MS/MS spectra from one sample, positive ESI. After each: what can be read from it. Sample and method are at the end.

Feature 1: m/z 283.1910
> 40 % at m/z 67.055 [C5H7+], 71.086 [C5H11+], 79.054 [C6H7+], 81.070 [C6H9+], 95.086 [C7H11+ loss of C9H16O4], 97.101 [C7H13+ loss of C9H14O4], 99.080 [C6H11O+ loss of C10H16O3], 107.086 [C8H11+ loss of C8H16O4], 109.101 [C8H13+ loss of C8H14O4], 125.096 [C8H13O+ loss of C8H14O3].
10–40 % at m/z 55.055 [C4H7+], 69.070 [C5H9+], 83.086 [C6H11+], 93.070 [C7H9+ loss of C9H18O4], 121.101 [C9H13+ loss of C7H14O4], 133.101 [C10H13+ loss of C6H14O4], 135.081 [C9H11O+ loss of C7H16O3], 135.117 [C10H15+ loss of C6H12O4], 171.102 [C9H15O3+ loss of C7H12O], 189.112 [C9H17O4+ loss of C7H10], 247.169 [C16H23O2+ loss of 2 H2O], 265.179 [C16H25O3+ loss of H2O].
Result: Ion formula C16H27O4+; adduct and structure open. Confidence 0.99. RT 251 s.

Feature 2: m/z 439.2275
> 40 % at m/z 439.229 [C21H36NaO8+ precursor].
10–40 % at m/z 131.049 [C9H7O+], 211.094 [C9H16NaO4+], 227.128 [C12H19O4+].
≤ 10 % at m/z 67.055 [C5H7+], 71.050 [C4H7O+], 81.070 [C6H9+], 83.086 [C6H11+], 85.029 [C4H5O2+], 93.070 [C7H9+], 95.086 [C7H11+], 107.086 [C8H11+], 109.101 [C8H13+], 125.096 [C8H13O+], 133.101 [C10H13+], 135.117 [C10H15+], 163.112 [C11H15O+], 189.112 [C9H17O4+], 195.099 [C9H16NaO3+], 213.111 [C9H18NaO4+], 251.125 [C12H20NaO4+ loss of C9H16O4], 267.120 [C12H20NaO5+ loss of C9H16O3].
Result: Ion C21H36NaO8+, likely [M+Na]+ of C21H36O8; structure open. Confidence 0.97. RT 251 s.

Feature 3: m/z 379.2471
> 40 % at m/z 215.128 [C11H19O4+ loss of C11H16O], 379.246 [C22H35O5+ precursor].
10–40 % at m/z 81.070 [C6H9+], 93.070 [C7H9+], 95.085 [C7H11+], 107.086 [C8H11+], 109.101 [C8H13+], 121.101 [C9H13+], 125.096 [C8H13O+], 133.101 [C10H13+], 151.112 [C10H15O+], 155.107 [C9H15O2+], 173.117 [C9H17O3+], 179.107 [C11H15O2+], 195.099, 197.117 [C11H17O3+ loss of C11H18O2], 209.117 [C12H17O3+ loss of C10H18O2], 227.127 [C12H19O4+ loss of C10H16O], 245.137, 287.200 [C19H27O2+ loss of C3H8O3], 315.194, 333.205 [C20H29O4+ loss of C2H6O].
Result: Ion formula C22H35O5+; adduct and structure open. Confidence 0.99. RT 253 s.

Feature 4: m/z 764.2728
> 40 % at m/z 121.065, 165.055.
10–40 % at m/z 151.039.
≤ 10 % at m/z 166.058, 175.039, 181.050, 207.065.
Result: Unknown. RT 254 s.

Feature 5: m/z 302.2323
> 40 % at m/z 81.070 [C6H9+], 133.101 [C10H13+ loss of C6H19NO4], 137.060.
10–40 % at m/z 67.055 [C5H7+], 69.070 [C5H9+], 79.054 [C6H7+], 83.086 [C6H11+], 93.070 [C7H9+], 95.085 [C7H11+], 105.070 [C8H9+ loss of C8H23NO4], 107.086 [C8H11+ loss of C8H21NO4], 109.101 [C8H13+ loss of C8H19NO4], 119.086 [C9H11+ loss of C7H21NO4], 121.101 [C9H13+ loss of C7H19NO4], 123.117 [C9H15+ loss of C7H17NO4], 127.075 [C7H11O2+ loss of C9H21NO2], 145.086 [C7H13O3+ loss of C9H19NO], 147.117 [C11H15+ loss of C5H17NO4], 151.112 [C10H15O+ loss of C6H17NO3], 173.133 [C13H17+ loss of C3H15NO4], 249.185 [C16H25O2+ loss of 2 H2O + NH3], 255.211.
Result: Ion C16H32NO4+, likely [M+NH4]+ of C16H28O4; structure open. Confidence 0.92. RT 254 s.

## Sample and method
Species: Mus musculus
Instrument: Q Exactive
Study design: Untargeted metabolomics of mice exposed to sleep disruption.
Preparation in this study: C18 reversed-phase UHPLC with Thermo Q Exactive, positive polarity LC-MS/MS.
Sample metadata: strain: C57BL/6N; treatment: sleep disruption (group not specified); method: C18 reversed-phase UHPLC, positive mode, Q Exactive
Study: ONR MouseStudy
Tags: Sleep disruption
